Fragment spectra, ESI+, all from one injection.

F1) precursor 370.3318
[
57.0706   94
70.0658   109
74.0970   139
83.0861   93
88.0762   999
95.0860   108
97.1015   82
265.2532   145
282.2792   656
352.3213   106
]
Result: Composition C22H44NO3+; not identified further. Estimated probability 0.98. Eluted at 10.3 min.

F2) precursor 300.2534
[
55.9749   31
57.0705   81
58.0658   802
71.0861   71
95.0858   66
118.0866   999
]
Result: Ion C17H34NO3+, likely [M+H]+ of C17H33NO3; structure open. Estimated probability 0.88. Eluted at 10.3 min.

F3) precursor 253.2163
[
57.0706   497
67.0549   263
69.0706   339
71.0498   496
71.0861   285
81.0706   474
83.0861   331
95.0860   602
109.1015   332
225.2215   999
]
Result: Composition C16H29O2+; not identified further. Class: Fatty Acyls. Estimated probability 1.00. Eluted at 10.3 min.

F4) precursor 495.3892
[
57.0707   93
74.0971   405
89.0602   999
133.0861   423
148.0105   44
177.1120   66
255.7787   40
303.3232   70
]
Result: Ion C26H55O8+, likely [M+H]+ of C26H54O8; structure open. Estimated probability 0.91. Eluted at 10.4 min.
Candidates for C26H54O8 [M+H]+, with the chance of each: Dodecylheptaglycol, CCCCCCCCCCCCOCCOCCOCCOCCOCCOCCOCCO, p=0.48; other, p=0.52

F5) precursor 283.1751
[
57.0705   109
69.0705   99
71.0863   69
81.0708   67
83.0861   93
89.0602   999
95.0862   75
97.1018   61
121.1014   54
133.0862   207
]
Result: [M+H]+ of C12H26O7: Hexaethylene glycol, OCCOCCOCCOCCOCCOCCO. Estimated probability 0.92. Eluted at 10.4 min.
Candidates for C12H26O7 [M+H]+, with the chance of each: Hexaethylene glycol, OCCOCCOCCOCCOCCOCCO, p=0.92; other, p=0.08

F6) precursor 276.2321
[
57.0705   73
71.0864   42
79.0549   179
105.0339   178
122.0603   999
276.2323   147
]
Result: Ion C18H30NO+, likely [M+H]+ of C18H29NO; structure open. Estimated probability 1.00. Eluted at 10.4 min.

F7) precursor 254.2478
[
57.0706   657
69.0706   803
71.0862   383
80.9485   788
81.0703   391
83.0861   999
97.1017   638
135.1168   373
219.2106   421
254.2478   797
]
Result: Composition C16H32NO+; not identified further. Estimated probability 1.00. Eluted at 10.4 min.

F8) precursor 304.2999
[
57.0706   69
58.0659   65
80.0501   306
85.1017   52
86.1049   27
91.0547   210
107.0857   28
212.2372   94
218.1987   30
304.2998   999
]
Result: Composition C21H38N+; not identified further. Estimated probability 1.00. Eluted at 10.5 min.
Candidates for C21H38N [M]+, with the chance of each: Cetylpyridinium, CCCCCCCCCCCCCCCC[n+]1ccccc1, p=0.06; Benzododecinium, CCCCCCCCCCCC[N+](C)(C)Cc1ccccc1, p=0.05; other, p=0.89

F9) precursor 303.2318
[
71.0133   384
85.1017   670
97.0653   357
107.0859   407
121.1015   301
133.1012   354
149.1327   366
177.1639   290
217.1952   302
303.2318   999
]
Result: Composition C20H31O2+; not identified further. Estimated probability 0.99. Eluted at 10.5 min.

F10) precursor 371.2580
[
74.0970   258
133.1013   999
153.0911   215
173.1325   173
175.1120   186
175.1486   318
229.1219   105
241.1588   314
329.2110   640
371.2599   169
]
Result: Composition C24H35O3+; not identified further. Estimated probability 0.95. Eluted at 10.5 min.

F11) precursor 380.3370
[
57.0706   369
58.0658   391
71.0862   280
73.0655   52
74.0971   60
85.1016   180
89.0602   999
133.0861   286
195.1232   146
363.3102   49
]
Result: Composition C20H46NO5+; not identified further. Class: Organooxygen compounds. Estimated probability 1.00. Eluted at 10.5 min.

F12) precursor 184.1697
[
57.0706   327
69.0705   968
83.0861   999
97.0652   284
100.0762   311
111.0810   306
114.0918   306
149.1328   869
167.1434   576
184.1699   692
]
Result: Composition C11H22NO+; not identified further. Estimated probability 0.99. Eluted at 10.6 min.

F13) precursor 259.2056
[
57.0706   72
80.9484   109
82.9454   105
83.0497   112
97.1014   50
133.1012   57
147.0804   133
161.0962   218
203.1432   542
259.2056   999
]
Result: Composition C18H27O+; not identified further. Estimated probability 0.99. Eluted at 10.6 min.

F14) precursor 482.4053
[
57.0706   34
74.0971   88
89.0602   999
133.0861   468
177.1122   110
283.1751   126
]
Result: Ion C25H56NO7+, likely [M+NH4]+ of C25H52O7; structure open. Class: Organooxygen compounds. Estimated probability 0.93. Eluted at 10.6 min.
Candidates for C25H52O7 [M+NH4]+, with the chance of each: CCCCCCCCCCCCCOCCOCCOCCOCCOCCOCCO, p=0.21; CCCCCCCCCCCC(C)OCCOCCOCCOCCOCCOCCO (in silico), p=0.12; CC(C)CCCCCCCCCCOCCOCCOCCOCCOCCOCCO, p=0.03; other, p=0.64

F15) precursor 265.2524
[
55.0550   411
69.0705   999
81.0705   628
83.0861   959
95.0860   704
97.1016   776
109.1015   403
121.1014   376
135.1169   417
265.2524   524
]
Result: Composition C18H33O+; not identified further. Estimated probability 1.00. Eluted at 10.8 min.

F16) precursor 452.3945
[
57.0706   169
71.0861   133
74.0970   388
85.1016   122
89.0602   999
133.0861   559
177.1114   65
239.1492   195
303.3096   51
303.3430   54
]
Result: Composition C24H54NO6+; not identified further. Estimated probability 1.00. Eluted at 10.9 min.

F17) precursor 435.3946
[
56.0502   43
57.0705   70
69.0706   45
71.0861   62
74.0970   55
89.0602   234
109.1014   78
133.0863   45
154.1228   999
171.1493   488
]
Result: Composition C27H51N2O2+; not identified further. Estimated probability 1.00. Eluted at 11.0 min.

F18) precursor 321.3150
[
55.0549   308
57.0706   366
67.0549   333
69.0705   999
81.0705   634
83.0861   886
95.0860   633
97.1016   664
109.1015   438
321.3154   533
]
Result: Composition C22H41O+; not identified further. Estimated probability 1.00. Eluted at 11.7 min.

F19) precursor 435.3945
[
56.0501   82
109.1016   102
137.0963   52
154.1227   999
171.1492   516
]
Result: Composition C27H51N2O2+; not identified further. Estimated probability 1.00. Eluted at 12.0 min.

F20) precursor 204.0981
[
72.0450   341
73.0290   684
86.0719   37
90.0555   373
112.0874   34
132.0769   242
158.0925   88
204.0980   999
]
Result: Best ion formula, uncertain: C7H14N3O4+. Estimated probability 0.82. Eluted at 13.9 min.

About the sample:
Source given for the study: environmental samples
MS platform: Q Exactive HF
Preparation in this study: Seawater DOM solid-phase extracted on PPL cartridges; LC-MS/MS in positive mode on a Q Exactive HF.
Run details: material: seawater dissolved organic matter; extract: PPL solid-phase extraction; setting: ocean cast 12; method: LC-MS/MS positive mode, Q Exactive HF
Study: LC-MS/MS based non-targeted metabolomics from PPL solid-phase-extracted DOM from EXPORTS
